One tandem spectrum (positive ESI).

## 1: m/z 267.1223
High: 83.0492 [C5H7O+], 107.0491 [C7H7O+], 267.1225 [C14H19O5+ precursor]
Mid: 71.0493 [C4H7O+], 71.0859 [C5H11+], 81.0335 [C5H5O+], 101.0595 [C5H9O2+], 109.0283 [C6H5O2+], 151.1118 [C10H15O+], 159.0806 [C11H11O+], 161.0600 [C10H9O2+], 249.1850
Low: 81.0699 [C6H9+], 85.0649 [C5H9O+], 91.0541 [C7H7+], 93.0701 [C7H9+], 95.0491 [C6H7O+], 95.0854 [C7H11+], 137.0595 [C8H9O2+]
Annotation?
Composition C14H19O5+; not identified further. Estimated probability 0.99. tR 319 s.

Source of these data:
Organism or sample type: Homo sapiens
Acquired on: Q Exactive
Preparation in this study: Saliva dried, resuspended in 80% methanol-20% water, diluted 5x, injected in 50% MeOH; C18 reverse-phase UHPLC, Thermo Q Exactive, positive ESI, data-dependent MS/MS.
Run details: extract: 80% methanol; time: 19:00 h; material: saliva
Study: SEED - Saliva Dataset
Keywords: saliva, human, SEED
